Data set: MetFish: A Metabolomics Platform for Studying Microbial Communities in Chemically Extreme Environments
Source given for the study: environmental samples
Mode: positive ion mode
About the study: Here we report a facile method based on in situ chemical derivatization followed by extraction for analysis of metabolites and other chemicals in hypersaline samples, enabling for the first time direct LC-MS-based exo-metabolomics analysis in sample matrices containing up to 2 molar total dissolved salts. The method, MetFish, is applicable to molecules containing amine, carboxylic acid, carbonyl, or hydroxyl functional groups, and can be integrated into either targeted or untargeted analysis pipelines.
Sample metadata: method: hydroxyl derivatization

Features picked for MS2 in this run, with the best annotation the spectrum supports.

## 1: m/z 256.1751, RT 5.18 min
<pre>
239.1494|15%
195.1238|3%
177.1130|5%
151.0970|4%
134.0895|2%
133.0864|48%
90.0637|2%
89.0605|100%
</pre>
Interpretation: C10H22O6, seen as [M+NH4]+; assigned to pentaethylene glycol, OCCOCCOCCOCCOCCO. Estimated probability 0.91.
Candidates for C10H22O6 [M+NH4]+, with the chance of each: pentaethylene glycol, OCCOCCOCCOCCOCCO: 0.91 | not listed: 0.09
Peaks: 239.1494 C10H23O6+ (NH3 lost) | 177.1130 C8H17O4+ (*CCOCCOCCOCCO) | 133.0864 C6H13O3+ (*CCOCCOCCO) | 89.0605 C4H9O2+ (*CCOCCO)

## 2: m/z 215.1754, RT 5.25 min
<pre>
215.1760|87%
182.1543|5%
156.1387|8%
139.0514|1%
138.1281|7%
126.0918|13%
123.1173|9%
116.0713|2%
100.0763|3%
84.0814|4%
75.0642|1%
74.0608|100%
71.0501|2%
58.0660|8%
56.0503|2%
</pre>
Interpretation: The ion is C11H23N2O2+. Likely class: Piperidines. Estimated probability 0.99.
Peaks: 215.1760 C11H23N2O2+ precursor | 156.1387 C9H18NO+ (C2H5NO lost) | 138.1281 C9H16N+ (C2H7NO2 lost) | 126.0918 C7H12NO+ (C4H11NO lost) | 123.1173 C9H15+ (C2H8N2O2 lost) | 74.0608 C3H8NO+ | 58.0660 C3H8N+

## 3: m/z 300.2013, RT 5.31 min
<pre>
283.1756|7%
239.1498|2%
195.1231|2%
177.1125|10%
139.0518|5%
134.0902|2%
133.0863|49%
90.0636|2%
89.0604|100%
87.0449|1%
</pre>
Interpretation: C12H26O7, [M+NH4]+: Hexaethylene glycol or an isomer (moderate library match). OCCOCCOCCOCCOCCOCCO. Belongs to Organic oxygen compounds > Organooxygen compounds.
Peaks: 133.0863 C6H13O3+ | 89.0604 C4H9O2+ | 87.0449 C4H7O2+

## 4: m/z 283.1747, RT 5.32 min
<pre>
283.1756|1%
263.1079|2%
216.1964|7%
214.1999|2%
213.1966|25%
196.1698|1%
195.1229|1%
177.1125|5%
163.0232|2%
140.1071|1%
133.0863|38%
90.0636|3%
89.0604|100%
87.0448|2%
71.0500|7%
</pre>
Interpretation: Level 3: C12H26O7 | [M+H]+ | Hexaethylene glycol or isomer | OCCOCCOCCOCCOCCOCCO.
Peaks: 283.1756 C12H27O7+ precursor | 195.1229 C8H19O5+ (C4H8O2 lost) | 177.1125 C8H17O4+ | 133.0863 C6H13O3+ | 89.0604 C4H9O2+ | 87.0448 C4H7O2+

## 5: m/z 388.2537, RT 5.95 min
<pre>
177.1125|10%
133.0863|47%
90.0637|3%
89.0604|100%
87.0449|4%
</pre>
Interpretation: C16H34O9, seen as [M+NH4]+; assigned to Octaethylene glycol, OCCOCCOCCOCCOCCOCCOCCOCCO. Estimated probability 0.91.
Candidates for C16H34O9 [M+NH4]+, with the chance of each: Octaethylene glycol, OCCOCCOCCOCCOCCOCCOCCOCCO: 0.91 | not listed: 0.09
Peaks: 177.1125 C8H17O4+ (*CCOCCOCCOCCO) | 133.0863 C6H13O3+ (*CCOCCOCCO) | 89.0604 C4H9O2+ (*CCOCCO)

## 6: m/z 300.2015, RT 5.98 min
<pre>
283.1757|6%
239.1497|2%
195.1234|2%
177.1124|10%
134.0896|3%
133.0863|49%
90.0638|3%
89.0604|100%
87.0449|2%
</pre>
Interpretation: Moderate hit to Hexaethylene glycol, OCCOCCOCCOCCOCCOCCO; C12H26O7 as [M+NH4]+. The formula is firmer than the structure. (Organooxygen compounds).
Peaks: 133.0863 C6H13O3+ | 89.0604 C4H9O2+ | 87.0449 C4H7O2+

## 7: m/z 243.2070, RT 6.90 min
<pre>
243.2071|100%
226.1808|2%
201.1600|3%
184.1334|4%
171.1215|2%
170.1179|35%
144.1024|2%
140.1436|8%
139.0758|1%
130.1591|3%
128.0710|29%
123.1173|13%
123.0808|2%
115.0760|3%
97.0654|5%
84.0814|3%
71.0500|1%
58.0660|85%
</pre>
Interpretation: Best ion formula, uncertain: C13H27N2O2+. Estimated probability 0.69.
Candidates for C13H26N2O2 [M+H]+, with the chance of each: propan-2-yl N-(2,2,6,6-tetramethylpiperidin-4-yl)carbamate, CC(C)OC(=O)NC1CC(C)(C)NC(C)(C)C1: 0.25 | CCCOC(=O)NC1CC(C)(C)NC(C)(C)C1 (in silico): 0.03 | not listed: 0.72
Peaks: 243.2071 C13H27N2O2+ precursor | 201.1600 C10H21N2O2+ (C3H6 lost) | 184.1334 C10H18NO2+ (C3H9N lost) | 170.1179 C9H16NO2+ (C4H11N lost) | 140.1436 C9H18N+ | 130.1591 C8H20N+ | 128.0710 C6H10NO2+ | 123.1173 C9H15+ | 97.0654 C6H9O+ | 58.0660 C3H8N+

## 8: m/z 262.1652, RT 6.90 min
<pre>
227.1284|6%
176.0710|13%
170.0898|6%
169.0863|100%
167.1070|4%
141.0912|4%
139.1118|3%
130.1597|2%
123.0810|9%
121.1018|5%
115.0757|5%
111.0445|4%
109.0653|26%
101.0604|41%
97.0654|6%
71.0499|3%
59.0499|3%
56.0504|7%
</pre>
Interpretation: Likely formula C12H20O5 ([M+NH4]+, ion C12H24NO5+). Estimated probability 0.96.
Peaks: 227.1284 C12H19O4+ (H2O + NH3 lost) | 169.0863 C9H13O3+ (C3H11NO2 lost) | 167.1070 C10H15O2+ (C2H9NO3 lost) | 123.0810 C8H11O+ | 121.1018 C9H13+ | 115.0757 C6H11O2+ | 109.0653 C7H9O+ | 101.0604 C5H9O2+ | 97.0654 C6H9O+

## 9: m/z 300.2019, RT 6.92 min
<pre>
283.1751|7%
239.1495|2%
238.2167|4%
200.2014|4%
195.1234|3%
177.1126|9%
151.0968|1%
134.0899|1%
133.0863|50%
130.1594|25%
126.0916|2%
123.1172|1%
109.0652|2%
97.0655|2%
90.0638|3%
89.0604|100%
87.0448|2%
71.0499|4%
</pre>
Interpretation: The ion is C12H30NO7+. Likely class: Organooxygen compounds. Estimated probability 1.00.
Peaks: 133.0863 C6H13O3+ | 89.0604 C4H9O2+ | 71.0499 C4H7O+

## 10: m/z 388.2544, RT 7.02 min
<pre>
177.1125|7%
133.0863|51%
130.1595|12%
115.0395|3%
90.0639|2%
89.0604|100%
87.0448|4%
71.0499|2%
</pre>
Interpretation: C16H34O9, seen as [M+NH4]+; assigned to Octaethylene glycol, OCCOCCOCCOCCOCCOCCOCCOCCO. Estimated probability 0.91.
Candidates for C16H34O9 [M+NH4]+, with the chance of each: Octaethylene glycol, OCCOCCOCCOCCOCCOCCOCCOCCO: 0.91 | not listed: 0.09
Peaks: 177.1125 C8H17O4+ (*CCOCCOCCOCCO) | 133.0863 C6H13O3+ (*CCOCCOCCO) | 89.0604 C4H9O2+ (*CCOCCO)

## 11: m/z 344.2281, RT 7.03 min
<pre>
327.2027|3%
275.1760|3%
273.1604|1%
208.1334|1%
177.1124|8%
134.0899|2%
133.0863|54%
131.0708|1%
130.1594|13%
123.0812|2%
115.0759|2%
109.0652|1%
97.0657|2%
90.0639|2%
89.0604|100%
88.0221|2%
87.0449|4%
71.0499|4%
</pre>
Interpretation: C14H30O8, seen as [M+NH4]+; assigned to heptaethylene glycol, OCCOCCOCCOCCOCCOCCOCCO. Likely class: Organooxygen compounds. Estimated probability 0.93.
Candidates for C14H30O8 [M+NH4]+, with the chance of each: heptaethylene glycol, OCCOCCOCCOCCOCCOCCOCCO: 0.93 | not listed: 0.07
Peaks: 177.1124 C8H17O4+ (*CCOCCOCCOCCO) | 133.0863 C6H13O3+ (*CCOCCOCCO) | 89.0604 C4H9O2+ (*CCOCCO) | 71.0499 C4H7O+

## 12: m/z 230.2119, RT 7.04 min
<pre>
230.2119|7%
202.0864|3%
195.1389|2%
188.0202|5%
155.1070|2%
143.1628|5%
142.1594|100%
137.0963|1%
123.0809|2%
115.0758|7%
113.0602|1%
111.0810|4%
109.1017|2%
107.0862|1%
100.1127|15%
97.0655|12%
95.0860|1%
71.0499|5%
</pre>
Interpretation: Likely formula C13H27NO2 ([M+H]+, ion C13H28NO2+). Estimated probability 0.95.
Candidates for C13H27NO2 [M+H]+, with the chance of each: ethyl 3-(dibutylamino)propanoate, CCCCN(CCCC)CCC(=O)OCC: 0.11 | methyl 3-(dibutylamino)-2-methylpropanoate, CCCCN(CCCC)CC(C)C(=O)OC: 0.07 | not listed: 0.82
Peaks: 230.2119 C13H28NO2+ precursor | 142.1594 C9H20N+ (C4H8O2 lost) | 115.0758 C6H11O2+ | 100.1127 C6H14N+ | 97.0655 C6H9O+ | 71.0499 C4H7O+

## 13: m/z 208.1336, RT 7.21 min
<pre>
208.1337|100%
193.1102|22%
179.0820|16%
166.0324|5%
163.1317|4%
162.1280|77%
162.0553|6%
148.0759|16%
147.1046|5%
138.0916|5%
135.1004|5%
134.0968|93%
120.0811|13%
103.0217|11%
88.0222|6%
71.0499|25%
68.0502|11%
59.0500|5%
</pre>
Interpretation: The ion is C12H18NO2+. Estimated probability 1.00.
Peaks: 208.1337 C12H18NO2+ precursor | 193.1102 C11H15NO2+• | 162.1280 C11H16N+ (CH2O2 lost) | 148.0759 C9H10NO+ (C3H8O lost) | 138.0916 C8H12NO+ (C4H6O lost) | 134.0968 C9H12N+ (C3H6O2 lost) | 120.0811 C8H10N+ (C4H8O2 lost) | 71.0499 C4H7O+ | 68.0502 C4H6N+ | 59.0500 C3H7O+

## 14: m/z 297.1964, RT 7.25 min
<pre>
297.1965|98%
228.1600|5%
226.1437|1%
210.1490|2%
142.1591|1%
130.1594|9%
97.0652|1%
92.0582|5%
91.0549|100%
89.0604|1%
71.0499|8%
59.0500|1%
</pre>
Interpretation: The ion is C19H25N2O+. Estimated probability 0.99.
Peaks: 297.1965 C19H25N2O+ precursor | 91.0549 C7H7+ | 71.0499 C4H7O+

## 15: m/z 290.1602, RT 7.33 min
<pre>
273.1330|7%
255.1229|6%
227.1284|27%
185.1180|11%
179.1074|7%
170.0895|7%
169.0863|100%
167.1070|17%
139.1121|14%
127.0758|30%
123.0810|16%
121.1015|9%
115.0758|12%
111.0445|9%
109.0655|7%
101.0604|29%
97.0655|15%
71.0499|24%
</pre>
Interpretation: The ion is C13H24NO6+. Estimated probability 0.99.
Peaks: 227.1284 C12H19O4+ (CH5NO2 lost) | 185.1180 C10H17O3+ | 179.1074 C11H15O2+ | 169.0863 C9H13O3+ | 167.1070 C10H15O2+ | 139.1121 C9H15O+ | 127.0758 C7H11O2+ | 123.0810 C8H11O+ | 121.1015 C9H13+ | 115.0758 C6H11O2+ | 111.0445 C6H7O2+ | 109.0655 C7H9O+ | 101.0604 C5H9O2+ | 97.0655 C6H9O+ | 71.0499 C4H7O+

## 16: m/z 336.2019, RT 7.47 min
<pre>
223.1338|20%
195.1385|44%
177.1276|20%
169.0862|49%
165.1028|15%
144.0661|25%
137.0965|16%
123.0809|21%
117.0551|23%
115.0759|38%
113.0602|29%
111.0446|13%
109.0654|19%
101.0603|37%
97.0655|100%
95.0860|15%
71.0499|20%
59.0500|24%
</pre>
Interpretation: The ion is C15H30NO7+. Estimated probability 0.95.
Peaks: 223.1338 C13H19O3+ | 195.1385 C12H19O2+ | 177.1276 C12H17O+ | 169.0862 C9H13O3+ | 137.0965 C9H13O+ | 123.0809 C8H11O+ | 117.0551 C5H9O3+ | 115.0759 C6H11O2+ | 113.0602 C6H9O2+ | 111.0446 C6H7O2+ | 109.0654 C7H9O+ | 101.0603 C5H9O2+ | 97.0655 C6H9O+ | 95.0860 C7H11+ | 71.0499 C4H7O+ | 59.0500 C3H7O+

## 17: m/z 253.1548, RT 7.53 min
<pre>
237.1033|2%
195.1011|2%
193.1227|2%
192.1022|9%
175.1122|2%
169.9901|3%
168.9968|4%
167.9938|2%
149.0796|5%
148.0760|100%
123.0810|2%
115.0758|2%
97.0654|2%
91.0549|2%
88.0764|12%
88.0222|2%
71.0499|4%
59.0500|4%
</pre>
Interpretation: Likely formula C13H20N2O3 ([M+H]+, ion C13H21N2O3+). Estimated probability 0.99.
Candidates for C13H20N2O3 [M+H]+, with the chance of each: 4-(dimethylamino)-N,N-bis(2-hydroxyethyl)benzamide, CN(C)c1ccc(C(=O)N(CCO)CCO)cc1: 0.18 | 4-(ethylamino)-N,N-bis(2-hydroxyethyl)benzamide, CCNc1ccc(C(=O)N(CCO)CCO)cc1: 0.03 | not listed: 0.79
Peaks: 192.1022 C11H14NO2+ (C2H7NO lost) | 148.0760 C9H10NO+ | 88.0764 C4H10NO+ | 71.0499 C4H7O+ | 59.0500 C3H7O+

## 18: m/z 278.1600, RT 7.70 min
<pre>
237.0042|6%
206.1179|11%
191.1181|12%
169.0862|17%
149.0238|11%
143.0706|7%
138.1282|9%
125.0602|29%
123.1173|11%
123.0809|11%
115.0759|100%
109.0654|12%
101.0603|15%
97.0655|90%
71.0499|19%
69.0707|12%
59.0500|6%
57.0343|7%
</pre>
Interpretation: Likely formula C12H20O6 ([M+NH4]+, ion C12H24NO6+). Estimated probability 0.96.
Peaks: 206.1179 C12H16NO2+ (H8O4 lost) | 169.0862 C9H13O3+ | 149.0238 C8H5O3+ | 143.0706 C7H11O3+ | 125.0602 C7H9O2+ | 123.1173 C9H15+ | 123.0809 C8H11O+ | 115.0759 C6H11O2+ | 109.0654 C7H9O+ | 101.0603 C5H9O2+ | 97.0655 C6H9O+ | 71.0499 C4H7O+ | 69.0707 C5H9+ | 59.0500 C3H7O+ | 57.0343 C3H5O+

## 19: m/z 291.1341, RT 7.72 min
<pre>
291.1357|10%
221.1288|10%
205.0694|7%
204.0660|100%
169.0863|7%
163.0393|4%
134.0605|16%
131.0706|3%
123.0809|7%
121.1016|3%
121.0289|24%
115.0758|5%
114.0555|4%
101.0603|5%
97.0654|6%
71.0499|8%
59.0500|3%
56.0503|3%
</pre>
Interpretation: Likely formula C15H18N2O4 ([M+H]+, ion C15H19N2O4+). Estimated probability 0.98.
Peaks: 291.1357 C15H19N2O4+ precursor | 221.1288 C12H17N2O2+ (C3H2O2 lost) | 204.0660 C11H10NO3+ (C4H9NO lost) | 169.0863 C9H13O3+ | 163.0393 C9H7O3+ | 134.0605 C8H8NO+ | 123.0809 C8H11O+ | 121.0289 C7H5O2+ | 115.0758 C6H11O2+ | 114.0555 C5H8NO2+ | 101.0603 C5H9O2+ | 97.0654 C6H9O+ | 71.0499 C4H7O+

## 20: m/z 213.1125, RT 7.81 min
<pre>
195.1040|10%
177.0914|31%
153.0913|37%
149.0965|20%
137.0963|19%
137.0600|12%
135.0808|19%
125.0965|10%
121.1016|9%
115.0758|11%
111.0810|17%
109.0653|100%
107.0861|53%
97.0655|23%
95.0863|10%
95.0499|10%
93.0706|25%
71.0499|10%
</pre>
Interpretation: Likely formula C11H16O4 ([M+H]+, ion C11H17O4+). Estimated probability 0.86.
Peaks: 177.0914 C11H13O2+ (2 H2O lost) | 153.0913 C9H13O2+ (C2H4O2 lost) | 149.0965 C10H13O+ (CH2O2 + H2O lost) | 137.0963 C9H13O+ (C2H4O3 lost) | 137.0600 C8H9O2+ (C3H8O2 lost) | 135.0808 C9H11O+ (C2H6O3 lost) | 125.0965 C8H13O+ (C3H4O3 lost) | 121.1016 C9H13+ (C2H4O4 lost) | 115.0758 C6H11O2+ (C5H6O2 lost) | 111.0810 C7H11O+ | 109.0653 C7H9O+ | 107.0861 C8H11+ | 97.0655 C6H9O+ | 95.0863 C7H11+ | 95.0499 C6H7O+ | 93.0706 C7H9+ | 71.0499 C4H7O+

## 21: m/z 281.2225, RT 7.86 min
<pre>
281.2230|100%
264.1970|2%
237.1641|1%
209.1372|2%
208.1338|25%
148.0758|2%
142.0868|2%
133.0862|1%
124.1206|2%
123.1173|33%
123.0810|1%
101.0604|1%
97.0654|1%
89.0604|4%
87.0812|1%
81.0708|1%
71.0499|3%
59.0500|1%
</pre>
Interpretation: The ion is C16H29N2O2+. Estimated probability 1.00.
Candidates for C16H28N2O2 [M+H]+, with the chance of each: CC(C)C1CC(=O)N(C2CC(C)(C)NC(C)(C)C2)C1=O: 0.14 | CCCC1CC(=O)N(C2CC(C)(C)NC(C)(C)C2)C1=O: 0.08 | not listed: 0.78
Peaks: 281.2230 C16H29N2O2+ precursor | 264.1970 C16H26NO2+ (NH3 lost) | 208.1338 C12H18NO2+ (C4H11N lost) | 148.0758 C9H10NO+ | 142.0868 C7H12NO2+ | 123.1173 C9H15+ | 97.0654 C6H9O+ | 71.0499 C4H7O+

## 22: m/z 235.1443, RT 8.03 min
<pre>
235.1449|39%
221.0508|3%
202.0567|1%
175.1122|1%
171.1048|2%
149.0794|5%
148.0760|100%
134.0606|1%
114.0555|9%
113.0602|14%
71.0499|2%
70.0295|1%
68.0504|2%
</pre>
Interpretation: Likely formula C13H18N2O2 ([M+H]+, ion C13H19N2O2+). Estimated probability 0.99.
Candidates for C13H18N2O2 [M+H]+, with the chance of each: [4-(dimethylamino)phenyl]-morpholin-4-ylmethanone, CN(C)c1ccc(C(=O)N2CCOCC2)cc1: 0.18 | [3-(dimethylamino)phenyl]-morpholin-4-ylmethanone, CN(C)c1cccc(C(=O)N2CCOCC2)c1: 0.05 | not listed: 0.77
Peaks: 235.1449 C13H19N2O2+ precursor | 148.0760 C9H10NO+ (C4H9NO lost) | 114.0555 C5H8NO2+ | 113.0602 C6H9O2+

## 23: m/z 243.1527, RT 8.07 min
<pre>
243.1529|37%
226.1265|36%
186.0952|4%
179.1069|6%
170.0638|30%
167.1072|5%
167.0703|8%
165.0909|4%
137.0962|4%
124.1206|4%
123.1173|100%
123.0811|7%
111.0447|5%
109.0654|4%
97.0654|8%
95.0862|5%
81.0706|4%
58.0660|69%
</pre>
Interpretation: Likely formula C12H22N2OS ([M+H]+, ion C12H23N2OS+). Estimated probability 0.88.
Peaks: 243.1529 C12H23N2OS+ precursor | 226.1265 C12H20NOS+ (NH3 lost) | 186.0952 C9H16NOS+ (C3H7N lost) | 170.0638 C8H12NOS+ (C4H11N lost) | 137.0962 C9H13O+ | 123.1173 C9H15+ | 123.0811 C8H11O+ | 97.0654 C6H9O+ | 95.0862 C7H11+ | 81.0706 C6H9+ | 58.0660 C3H8N+

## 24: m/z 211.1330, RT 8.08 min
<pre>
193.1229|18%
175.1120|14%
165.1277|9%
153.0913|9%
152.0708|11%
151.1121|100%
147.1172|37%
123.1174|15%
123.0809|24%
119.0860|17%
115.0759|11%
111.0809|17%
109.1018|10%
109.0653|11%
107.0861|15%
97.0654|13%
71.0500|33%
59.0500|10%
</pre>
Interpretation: Likely formula C12H18O3 ([M+H]+, ion C12H19O3+). Estimated probability 0.89.
Peaks: 193.1229 C12H17O2+ (H2O lost) | 175.1120 C12H15O+ (2 H2O lost) | 165.1277 C11H17O+ (CH2O2 lost) | 153.0913 C9H13O2+ (C3H6O lost) | 151.1121 C10H15O+ (C2H4O2 lost) | 147.1172 C11H15+ (CH2O2 + H2O lost) | 123.1174 C9H15+ (C3H4O3 lost) | 123.0809 C8H11O+ (C4H8O2 lost) | 119.0860 C9H11+ (C3H8O3 lost) | 115.0759 C6H11O2+ (C6H8O lost) | 111.0809 C7H11O+ | 109.1018 C8H13+ | 109.0653 C7H9O+ | 107.0861 C8H11+ | 97.0654 C6H9O+ | 71.0500 C4H7O+ | 59.0500 C3H7O+

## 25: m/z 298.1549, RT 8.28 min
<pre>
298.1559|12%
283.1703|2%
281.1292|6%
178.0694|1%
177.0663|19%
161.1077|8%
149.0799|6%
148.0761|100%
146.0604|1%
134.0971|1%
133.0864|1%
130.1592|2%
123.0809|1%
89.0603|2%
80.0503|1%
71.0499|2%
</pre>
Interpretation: The ion is C17H20N3O2+. Estimated probability 0.98.
Peaks: 298.1559 C17H20N3O2+ precursor | 281.1292 C17H17N2O2+ (NH3 lost) | 177.0663 C9H9N2O2+ | 161.1077 C10H13N2+ | 148.0761 C9H10NO+

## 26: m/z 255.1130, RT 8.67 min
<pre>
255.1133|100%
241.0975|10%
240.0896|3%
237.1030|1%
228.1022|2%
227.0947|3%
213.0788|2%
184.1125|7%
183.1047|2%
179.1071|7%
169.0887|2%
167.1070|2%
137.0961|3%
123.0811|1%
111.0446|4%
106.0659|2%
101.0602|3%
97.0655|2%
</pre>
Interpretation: Best ion formula, uncertain: C15H15N2O2+. Estimated probability 0.85.
Candidates for C15H14N2O2 [M+H]+, with the chance of each: CN(c1ccc(C=N)cc1)c1ccc(C(=O)O)cc1 (in silico): 0.12 | not listed: 0.88
Peaks: 255.1133 C15H15N2O2+ precursor | 241.0975 C14H13N2O2+ (CH2 lost) | 240.0896 C14H12N2O2+• | 237.1030 C15H13N2O+ (H2O lost) | 228.1022 C14H14NO2+ (HCN lost) | 227.0947 C14H13NO2+• | 213.0788 C13H11NO2+• | 184.1125 C13H14N+ (C2HNO2 lost) | 183.1047 C13H13N+• | 169.0887 C12H11N+• | 123.0811 C8H11O+ | 111.0446 C6H7O2+ | 106.0659 C7H8N+ | 101.0602 C5H9O2+ | 97.0655 C6H9O+

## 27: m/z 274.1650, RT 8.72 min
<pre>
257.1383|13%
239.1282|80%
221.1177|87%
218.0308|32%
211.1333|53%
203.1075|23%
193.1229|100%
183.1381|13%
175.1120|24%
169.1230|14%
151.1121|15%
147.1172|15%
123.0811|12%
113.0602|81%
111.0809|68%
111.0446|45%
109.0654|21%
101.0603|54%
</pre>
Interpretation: The ion is C13H24NO5+. Estimated probability 1.00.
Peaks: 239.1282 C13H19O4+ (H2O + NH3 lost) | 221.1177 C13H17O3+ (2 H2O + NH3 lost) | 211.1333 C12H19O3+ (CH5NO2 lost) | 203.1075 C13H15O2+ (H9NO3 lost) | 193.1229 C12H17O2+ (CH7NO3 lost) | 183.1381 C11H19O2+ (C2H5NO3 lost) | 175.1120 C12H15O+ (CH9NO4 lost) | 169.1230 C10H17O2+ | 151.1121 C10H15O+ | 147.1172 C11H15+ | 123.0811 C8H11O+ | 113.0602 C6H9O2+ | 111.0809 C7H11O+ | 111.0446 C6H7O2+ | 109.0654 C7H9O+ | 101.0603 C5H9O2+

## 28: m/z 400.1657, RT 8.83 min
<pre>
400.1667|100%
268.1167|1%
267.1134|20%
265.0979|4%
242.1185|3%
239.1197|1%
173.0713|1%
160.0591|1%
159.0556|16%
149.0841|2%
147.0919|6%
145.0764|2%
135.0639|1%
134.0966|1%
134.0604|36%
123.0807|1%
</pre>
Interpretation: Likely formula C24H21N3O3 ([M+H]+, ion C24H22N3O3+). Estimated probability 0.94.
Peaks: 400.1667 C24H22N3O3+ precursor | 267.1134 C16H15N2O2+ | 265.0979 C16H13N2O2+ | 242.1185 C15H16NO2+ | 159.0556 C9H7N2O+ | 147.0919 C9H11N2+ | 145.0764 C9H9N2+ | 134.0604 C8H8NO+

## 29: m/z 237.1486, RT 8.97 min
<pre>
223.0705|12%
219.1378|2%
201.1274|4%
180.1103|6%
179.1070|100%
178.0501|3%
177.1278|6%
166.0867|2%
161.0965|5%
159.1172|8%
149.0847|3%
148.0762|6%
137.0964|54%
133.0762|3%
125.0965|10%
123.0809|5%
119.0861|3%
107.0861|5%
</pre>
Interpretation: The ion is C14H21O3+. Estimated probability 1.00.
Peaks: 179.1070 C11H15O2+ (C3H6O lost) | 177.1278 C12H17O+ (C2H4O2 lost) | 161.0965 C11H13O+ (C3H8O2 lost) | 159.1172 C12H15+ (C2H6O3 lost) | 137.0964 C9H13O+ | 125.0965 C8H13O+ | 123.0809 C8H11O+ | 107.0861 C8H11+
